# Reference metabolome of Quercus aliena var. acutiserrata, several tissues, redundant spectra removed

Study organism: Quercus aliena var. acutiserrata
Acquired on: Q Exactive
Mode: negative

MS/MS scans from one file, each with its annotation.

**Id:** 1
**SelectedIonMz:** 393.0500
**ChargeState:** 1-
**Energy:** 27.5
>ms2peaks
[393.050,1000] (C14H17O11S- (precursor))
[119.050,697] (C8H7O-)
[163.040,321] (C9H7O3-)
[199.007,284] (C8H7O4S-)
[181.051,241] (C9H9O4-)
[215.002,154] (C8H7O5S-)
[135.046,126] (C8H7O2-)
[59.014,107] (C2H3O2-)
[261.007,95] (C9H9O7S-)
[79.957,71]
-> Ion C14H17O11S-, likely [M-H]- of C14H18O11S; structure open.

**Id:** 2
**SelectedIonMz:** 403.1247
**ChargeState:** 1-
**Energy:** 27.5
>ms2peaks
[403.125,1000] (C17H23O11- (precursor))
[169.014,201] (C7H5O5-)
[306.077,148]
[123.009,140]
[125.025,134] (C6H5O3-)
[151.004,122]
[241.144,106] (C13H21O4-)
[143.046,103]
[59.014,96] (C2H3O2-)
[71.014,91] (C3H3O2-)
-> Ion C17H23O11-, likely [M-H]- of C17H24O11; structure open.
Candidates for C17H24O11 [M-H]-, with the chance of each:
- CC(O)C(C)OC1OC(COC(=O)c2cc(O)c(O)c(O)c2)C(O)C(O)C1O (in silico) (0.15)
- something else (0.85)

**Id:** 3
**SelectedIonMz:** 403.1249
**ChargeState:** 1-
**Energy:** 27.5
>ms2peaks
[403.125,1000] (C17H23O11- (precursor))
[169.014,210] (C7H5O5-)
[59.014,180] (C2H3O2-)
[125.025,155] (C6H5O3-)
[71.014,153] (C3H3O2-)
[123.009,150]
[89.025,126] (C3H5O3-)
[151.004,124]
[101.025,100] (C4H5O3-)
[306.077,79]
-> The ion is C17H23O11-.

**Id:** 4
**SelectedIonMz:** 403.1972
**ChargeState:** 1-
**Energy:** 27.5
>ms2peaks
[241.144,1000] (C13H21O4-)
[59.014,418] (C2H3O2-)
[71.014,304] (C3H3O2-)
[89.025,224] (C3H5O3-)
[139.077,172] (C8H11O2-)
[403.197,171] (C19H31O9- (precursor))
[101.025,160] (C4H5O3-)
[113.025,111] (C5H5O3-)
[306.077,97]
[242.148,79]
-> Ion C19H31O9-, likely [M-H]- of C19H32O9; structure open.

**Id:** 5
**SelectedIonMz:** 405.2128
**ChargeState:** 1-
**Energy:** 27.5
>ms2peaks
[405.215,1000] (C19H33O9- (precursor))
[59.014,835] (C2H3O2-)
[155.108,180] (C9H15O2-)
[71.014,176] (C3H3O2-)
[101.025,153] (C4H5O3-)
[61.988,92]
[85.030,84] (C4H5O2-)
[73.029,68] (C3H5O2-)
[113.024,62] (C5H5O3-)
[89.024,61] (C3H5O3-)
-> The ion is C19H33O9-.

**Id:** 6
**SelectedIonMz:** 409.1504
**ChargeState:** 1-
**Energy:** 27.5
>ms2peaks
[165.056,1000] (C9H9O3-)
[150.032,651] (C8H6O3-•)
[195.066,388] (C10H11O4-)
[59.014,277] (C2H3O2-)
[125.025,185] (C6H5O3-)
[169.014,181] (C7H5O5-)
[149.025,145] (C8H5O3-)
[61.988,106]
[71.014,97] (C3H3O2-)
[337.020,86]
-> The ion is C20H25O9-.

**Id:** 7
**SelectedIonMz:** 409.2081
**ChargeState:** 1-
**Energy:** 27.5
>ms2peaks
[59.014,1000] (C2H3O2-)
[349.187,409] (C16H29O8- loss of C2H4O2)
[71.014,137] (C3H3O2-)
[165.056,134] (C9H9O3-)
[101.024,100] (C4H5O3-)
[161.046,97] (C6H9O5-)
[89.025,87] (C3H5O3-)
[96.960,77]
[150.033,76]
[113.025,69] (C5H5O3-)
-> The ion is C18H33O10-.

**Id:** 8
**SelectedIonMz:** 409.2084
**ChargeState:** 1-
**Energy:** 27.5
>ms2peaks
[59.014,1000] (C2H3O2-)
[349.187,736] (C16H29O8- loss of C2H4O2)
[71.014,231] (C3H3O2-)
[101.025,208] (C4H5O3-)
[161.046,154] (C6H9O5-)
[113.025,109] (C5H5O3-)
[85.030,97] (C4H5O2-)
[89.025,82] (C3H5O3-)
[61.988,76]
[350.191,63]
-> The ion is C18H33O10-.

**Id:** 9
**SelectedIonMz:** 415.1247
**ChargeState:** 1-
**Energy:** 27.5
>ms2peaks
[415.124,1000] (C18H23O11- (precursor))
[151.040,432] (C8H7O3-)
[121.030,267] (C7H5O2-)
[173.046,252] (C7H9O5-)
[107.051,245] (C7H7O-)
[281.088,231] (C10H17O9-)
[113.025,210] (C5H5O3-)
[93.035,197] (C6H5O-)
[85.030,196] (C4H5O2-)
[71.014,189] (C3H3O2-)
-> The ion is C18H23O11-.

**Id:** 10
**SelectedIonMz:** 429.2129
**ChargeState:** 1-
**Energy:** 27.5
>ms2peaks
[59.014,1000] (C2H3O2-)
[89.025,83] (C3H5O3-)
[71.014,78] (C3H3O2-)
[429.214,69] (C21H33O9- (precursor))
[152.012,56]
[108.022,52]
[101.025,51] (C4H5O3-)
[61.988,47]
[109.030,45] (C6H5O2-)
[113.025,41] (C5H5O3-)
-> Ion C21H33O9-, likely [M-H]- of C21H34O9; structure open.

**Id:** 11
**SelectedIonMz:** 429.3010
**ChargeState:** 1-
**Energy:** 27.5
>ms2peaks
[429.301,1000] (C27H41O4- (precursor))
[385.311,59] (C26H41O2- loss of CO2)
[85.066,14] (C5H9O-)
[355.264,13] (C24H35O2- loss of C3H6O2)
[411.290,13] (C27H39O3- loss of H2O)
[329.248,9] (C22H33O2-)
[341.248,9] (C23H33O2- loss of C4H8O2)
[59.014,8] (C2H3O2-)
[386.316,8]
[369.278,7]
-> The ion is C27H41O4-.

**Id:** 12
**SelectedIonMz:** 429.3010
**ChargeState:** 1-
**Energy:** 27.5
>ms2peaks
[429.302,1000] (C27H41O4- (precursor))
[385.312,64] (C26H41O2- loss of CO2)
[341.249,25] (C23H33O2- loss of C4H8O2)
[411.290,25] (C27H39O3- loss of H2O)
[59.014,21] (C2H3O2-)
[357.275,14]
[383.295,13] (C26H39O2- loss of CH2O2)
[355.264,10] (C24H35O2- loss of C3H6O2)
[71.014,9] (C3H3O2-)
[329.249,8] (C22H33O2-)
-> The ion is C27H41O4-.

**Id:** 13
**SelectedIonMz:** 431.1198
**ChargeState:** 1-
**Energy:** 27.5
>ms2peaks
[271.046,1000] (C11H11O8-)
[125.025,969] (C6H5O3-)
[211.025,962] (C9H7O6-)
[169.014,888] (C7H5O5-)
[168.007,669] (C7H4O5-•)
[137.025,427] (C7H5O3-)
[59.014,315] (C2H3O2-)
[123.009,250]
[124.017,207] (C6H4O3-•)
[149.996,204]
-> Ion C18H23O12-, likely [M-H]- of C18H24O12; structure open.

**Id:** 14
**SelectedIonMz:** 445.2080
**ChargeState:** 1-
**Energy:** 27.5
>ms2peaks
[59.014,1000] (C2H3O2-)
[89.025,259] (C3H5O3-)
[179.056,203] (C6H11O6-)
[71.014,161] (C3H3O2-)
[119.035,104] (C4H7O4-)
[101.025,81] (C4H5O3-)
[113.025,67] (C5H5O3-)
[161.046,46] (C6H9O5-)
[143.035,27]
[83.050,25]
-> Ion C21H33O10-, likely [M-H]- of C21H34O10; structure open. Likely class: Prenol lipids.
Candidates, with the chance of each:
- CC(C=CC1(O)C(C)(C)CC(OC2OC(CO)C(O)C(O)C2O)CC1(C)O)=CC(=O)O as [M-H]- (0.05)
- CC(=O)C=CC=C1C(C)(C)CC(OC2OC(CO)C(O)C(O)C2O)CC1(C)O as [M+HCOO]- (0.04)
- CC(=CCC(COC1OC(CO)C(O)C(O)C1O)C(C)C(=O)O)CC1CC(C)C(=O)O1 as [M-H]- (0.03)
- something else (0.88)

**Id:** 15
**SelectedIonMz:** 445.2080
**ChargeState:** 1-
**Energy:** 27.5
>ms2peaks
[59.014,1000] (C2H3O2-)
[119.050,758] (C8H7O-)
[163.040,335] (C9H7O3-)
[179.108,284] (C11H15O2-)
[205.123,248] (C13H17O2-)
[281.067,237]
[137.025,174] (C7H5O3-)
[93.035,97] (C6H5O-)
[71.014,95] (C3H3O2-)
[161.046,67] (C6H9O5-)
-> The ion is C21H33O10-.

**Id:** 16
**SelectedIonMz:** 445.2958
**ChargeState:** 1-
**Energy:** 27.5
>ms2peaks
[445.297,1000] (C27H41O5- (precursor))
[385.275,701] (C25H37O3- loss of C2H4O2)
[401.306,106] (C26H41O3- loss of CO2)
[386.279,64]
[59.014,52] (C2H3O2-)
[365.285,31] (C26H37O- loss of CH4O4)
[383.295,31] (C26H39O2- loss of CH2O3)
[61.988,28]
[85.066,23]
[263.092,15]
-> The ion is C27H41O5-.

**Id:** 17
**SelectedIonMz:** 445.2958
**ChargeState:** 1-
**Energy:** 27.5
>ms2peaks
[445.296,1000] (C27H41O5- (precursor))
[365.285,149] (C26H37O- loss of CH4O4)
[155.072,128] (C8H11O3-)
[59.014,97] (C2H3O2-)
[383.296,87] (C26H39O2- loss of CH2O3)
[61.988,38]
[401.315,32]
[427.286,27] (C27H39O4- loss of H2O)
[401.269,26]
[273.186,25] (C18H25O2-)
-> The ion is C27H41O5-.

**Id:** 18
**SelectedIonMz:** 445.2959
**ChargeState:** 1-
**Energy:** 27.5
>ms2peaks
[445.296,1000] (C27H41O5- (precursor))
[85.066,118] (C5H9O-)
[399.291,38] (C26H39O3- loss of CH2O2)
[371.258,34] (C24H35O3- loss of C3H6O2)
[427.286,30] (C27H39O4- loss of H2O)
[401.307,24] (C26H41O3- loss of CO2)
[59.014,15] (C2H3O2-)
[151.113,13] (C10H15O-)
[411.254,10] (C26H35O4- loss of CH6O)
[369.244,9] (C24H33O3- loss of C3H8O2)
-> The ion is C27H41O5-.

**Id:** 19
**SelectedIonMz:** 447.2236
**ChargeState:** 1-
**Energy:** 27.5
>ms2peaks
[447.223,1000] (C21H35O10- (precursor))
[183.139,920] (C11H19O2-)
[165.129,333] (C11H17O-)
[101.025,199] (C4H5O3-)
[71.014,190] (C3H3O2-)
[59.014,179] (C2H3O2-)
[85.030,112] (C4H5O2-)
[237.098,102] (C9H17O7-)
[113.025,99] (C5H5O3-)
[73.030,82] (C3H5O2-)
-> Ion C21H35O10-, likely [M-H]- of C21H36O10; structure open.

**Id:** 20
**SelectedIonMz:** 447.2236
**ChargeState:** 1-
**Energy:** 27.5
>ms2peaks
[59.014,1000] (C2H3O2-)
[89.025,82] (C3H5O3-)
[71.014,60] (C3H3O2-)
[255.030,40]
[61.988,36]
[101.025,36]
[284.033,35]
[119.035,34]
[179.057,33]
[227.035,33]
-> The ion is C21H35O10-.

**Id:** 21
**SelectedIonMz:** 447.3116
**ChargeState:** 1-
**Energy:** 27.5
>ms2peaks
[447.311,1000] (C27H43O5- (precursor))
[145.030,101] (C9H5O2-)
[429.301,70] (C27H41O4- loss of H2O)
[119.050,44] (C8H7O-)
[163.040,40] (C9H7O3-)
[209.155,35] (C13H21O2-)
[301.202,18] (C16H29O5-)
[195.139,17] (C12H19O2-)
[85.066,16] (C5H9O-)
[117.035,16] (C8H5O-)
-> The ion is C27H43O5-.

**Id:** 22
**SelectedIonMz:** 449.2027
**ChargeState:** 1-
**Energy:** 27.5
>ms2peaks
[287.150,1000] (C14H23O6-)
[59.014,615] (C2H3O2-)
[227.129,321] (C12H19O4-)
[449.203,199] (C20H33O11- (precursor))
[269.139,162] (C14H21O5-)
[389.180,81]
[225.149,79] (C13H21O3-)
[288.153,71]
[209.118,61] (C12H17O3-)
[329.160,52] (C16H25O7-)
-> The ion is C20H33O11-.

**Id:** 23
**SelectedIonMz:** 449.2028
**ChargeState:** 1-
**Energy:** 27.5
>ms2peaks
[287.150,1000] (C14H23O6-)
[59.014,849] (C2H3O2-)
[269.139,396] (C14H21O5-)
[227.129,392] (C12H19O4-)
[449.203,359] (C20H33O11- (precursor))
[389.182,142] (C18H29O9- loss of C2H4O2)
[209.118,131] (C12H17O3-)
[225.150,106] (C13H21O3-)
[207.139,83] (C13H19O2-)
[329.160,73] (C16H25O7-)
-> The ion is C20H33O11-.

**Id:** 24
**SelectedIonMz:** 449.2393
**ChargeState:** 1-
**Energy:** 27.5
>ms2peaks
[59.014,1000] (C2H3O2-)
[389.218,109] (C19H33O8- loss of C2H4O2)
[71.014,65] (C3H3O2-)
[161.046,64] (C6H9O5-)
[101.025,41] (C4H5O3-)
[61.988,32]
[113.025,32]
[227.165,32]
[449.240,31] (C21H37O10- (precursor))
[89.025,30]
-> The ion is C21H37O10-.
Candidates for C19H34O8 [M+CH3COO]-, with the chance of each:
- 7-Megastigmene-3,6,9-triol 9-glucoside, CC(C=CC1(O)C(C)CC(O)CC1(C)C)OC1OC(CO)C(O)C(O)C1O (0.09)
- Rehmaionoside B, CC(O)C=CC1(O)C(C)(C)CCCC1(C)OC1OC(CO)C(O)C(O)C1O (0.04)
- something else (0.87)

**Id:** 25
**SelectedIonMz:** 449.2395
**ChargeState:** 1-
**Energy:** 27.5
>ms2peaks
[59.014,1000] (C2H3O2-)
[61.988,88]
[389.218,81] (C19H33O8- loss of C2H4O2)
[125.025,66] (C6H5O3-)
[161.046,57] (C6H9O5-)
[259.061,57]
[71.014,51] (C3H3O2-)
[269.045,48]
[101.025,38]
[287.056,28]
-> The ion is C21H37O10-.
Candidates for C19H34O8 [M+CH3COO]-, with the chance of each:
- 7-Megastigmene-3,6,9-triol 9-glucoside, CC(C=CC1(O)C(C)CC(O)CC1(C)C)OC1OC(CO)C(O)C(O)C1O (0.09)
- Rehmaionoside B, CC(O)C=CC1(O)C(C)(C)CCCC1(C)OC1OC(CO)C(O)C(O)C1O (0.04)
- something else (0.87)

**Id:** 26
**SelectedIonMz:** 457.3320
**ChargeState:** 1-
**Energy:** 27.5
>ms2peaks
[457.333,1000] (C29H45O4- (precursor))
[439.322,181] (C29H43O3- loss of H2O)
[191.144,162] (C13H19O-)
[189.128,90] (C13H17O-)
[61.988,56]
[59.014,38] (C2H3O2-)
[97.066,38] (C6H9O-)
[289.217,35] (C19H29O2-)
[71.050,31] (C4H7O-)
[421.313,30] (C29H41O2- loss of 2 H2O)
-> The ion is C29H45O4-.

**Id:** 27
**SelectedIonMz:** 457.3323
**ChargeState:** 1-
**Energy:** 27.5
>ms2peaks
[457.332,1000] (C29H45O4- (precursor))
[413.344,29] (C28H45O2- loss of CO2)
[57.034,14] (C3H5O-)
[69.035,11] (C4H5O-)
[414.346,5]
-> The ion is C29H45O4-.

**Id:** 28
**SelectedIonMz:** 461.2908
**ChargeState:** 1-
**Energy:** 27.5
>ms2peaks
[399.291,1000] (C26H39O3- loss of CH2O3)
[461.291,726] (C27H41O6- (precursor))
[400.294,149]
[383.259,111] (C25H35O3- loss of C2H6O3)
[60.993,51] (CHO3-)
[443.280,43] (C27H39O5- loss of H2O)
[127.077,37]
[263.165,37]
[61.988,28]
[417.303,27]
-> The ion is C27H41O6-.

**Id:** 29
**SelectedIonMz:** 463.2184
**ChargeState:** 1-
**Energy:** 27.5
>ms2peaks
[59.014,1000] (C2H3O2-)
[71.014,676] (C3H3O2-)
[89.025,667] (C3H5O3-)
[101.025,403] (C4H5O3-)
[331.176,395] (C16H27O7-)
[113.025,277] (C5H5O3-)
[161.046,271] (C6H9O5-)
[119.035,259] (C4H7O4-)
[179.056,254] (C6H11O6-)
[85.030,180] (C4H5O2-)
-> Ion C21H35O11-, likely [M-H]- of C21H36O11; structure open. Likely class: Prenol lipids.

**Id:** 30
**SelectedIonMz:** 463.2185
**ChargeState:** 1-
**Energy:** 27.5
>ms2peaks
[463.218,1000] (C21H35O11- (precursor))
[59.014,566] (C2H3O2-)
[183.103,275] (C10H15O3-)
[139.113,214] (C9H15O-)
[301.035,88]
[181.124,75] (C11H17O2-)
[71.014,62] (C3H3O2-)
[101.024,53] (C4H5O3-)
[151.004,51]
[445.207,47]
-> Ion C21H35O11-, likely [M-H]- of C21H36O11; structure open.

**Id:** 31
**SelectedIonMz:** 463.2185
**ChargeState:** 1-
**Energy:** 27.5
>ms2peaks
[183.139,1000] (C11H19O2-)
[463.218,753] (C21H35O11- (precursor))
[59.014,82] (C2H3O2-)
[165.129,82] (C11H17O-)
[227.129,82] (C12H19O4-)
[253.093,78] (C9H17O8-)
[71.014,59] (C3H3O2-)
[101.025,57] (C4H5O3-)
[89.025,54] (C3H5O3-)
[184.142,46]
-> The ion is C21H35O11-.

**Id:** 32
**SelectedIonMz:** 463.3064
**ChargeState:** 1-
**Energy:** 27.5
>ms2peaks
[463.307,1000] (C27H43O6- (precursor))
[401.306,614] (C26H41O3- loss of CH2O3)
[385.275,306] (C25H37O3- loss of C2H6O3)
[445.296,93] (C27H41O5- loss of H2O)
[402.309,83]
[60.993,80] (CHO3-)
[419.319,53]
[329.249,52] (C22H33O2-)
[386.278,37]
[152.996,30]
-> The ion is C27H43O6-.

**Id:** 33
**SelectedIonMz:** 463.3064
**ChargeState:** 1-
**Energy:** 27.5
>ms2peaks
[463.306,1000] (C27H43O6- (precursor))
[417.301,158] (C26H41O4- loss of CH2O2)
[445.296,101] (C27H41O5- loss of H2O)
[435.311,85] (C26H43O5- loss of CO)
[419.319,74]
[299.991,42]
[375.289,38]
[61.988,30]
[300.028,30]
[300.999,30]
-> The ion is C27H43O6-.

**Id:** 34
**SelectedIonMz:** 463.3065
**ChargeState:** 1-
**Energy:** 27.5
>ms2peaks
[463.307,1000] (C27H43O6- (precursor))
[401.306,182] (C26H41O3- loss of CH2O3)
[295.228,63] (C18H31O3-)
[385.275,45] (C25H37O3- loss of C2H6O3)
[300.999,31]
[300.028,27]
[445.297,26] (C27H41O5- loss of H2O)
[299.991,25]
[419.319,25]
[127.077,23] (C7H11O2-)
-> The ion is C27H43O6-.

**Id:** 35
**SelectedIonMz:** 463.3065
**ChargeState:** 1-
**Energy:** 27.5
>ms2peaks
[463.307,1000] (C27H43O6- (precursor))
[419.317,454] (C26H43O4- loss of CO2)
[401.307,106] (C26H41O3- loss of CH2O3)
[209.155,52] (C13H21O2-)
[445.297,48] (C27H41O5- loss of H2O)
[420.320,40]
[195.139,30] (C12H19O2-)
[402.309,13]
[375.328,10]
-> The ion is C27H43O6-.

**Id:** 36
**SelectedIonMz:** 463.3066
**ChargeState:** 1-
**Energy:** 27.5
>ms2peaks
[463.308,1000] (C27H43O6- (precursor))
[445.297,123] (C27H41O5- loss of H2O)
[401.306,104] (C26H41O3- loss of CH2O3)
[109.066,56] (C7H9O-)
[383.296,56] (C26H39O2- loss of CH4O4)
[59.014,49] (C2H3O2-)
[300.999,47]
[299.992,39]
[419.322,36]
[61.988,34]
-> The ion is C27H43O6-.

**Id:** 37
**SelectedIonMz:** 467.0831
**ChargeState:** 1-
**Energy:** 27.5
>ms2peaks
[467.081,1000] (C20H19O13- (precursor))
[169.014,377] (C7H5O5-)
[152.012,293] (C7H4O4-•)
[125.025,260] (C6H5O3-)
[108.022,220] (C6H4O2-•)
[423.093,179] (C19H19O11- loss of CO2)
[315.072,146] (C13H15O9-)
[109.030,135] (C6H5O2-)
[61.988,133]
[153.020,114] (C7H5O4-)
-> The ion is C20H19O13-.

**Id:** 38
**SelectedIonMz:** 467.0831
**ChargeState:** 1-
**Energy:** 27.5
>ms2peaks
[467.083,1000] (C20H19O13- (precursor))
[169.014,291] (C7H5O5-)
[152.012,282] (C7H4O4-•)
[108.022,186] (C6H4O2-•)
[125.025,179] (C6H5O3-)
[423.094,155] (C19H19O11- loss of CO2)
[315.072,122] (C13H15O9-)
[109.030,107] (C6H5O2-)
[153.020,90] (C7H5O4-)
[123.009,76]
-> Ion C20H19O13-, likely [M-H]- of C20H20O13; structure open.
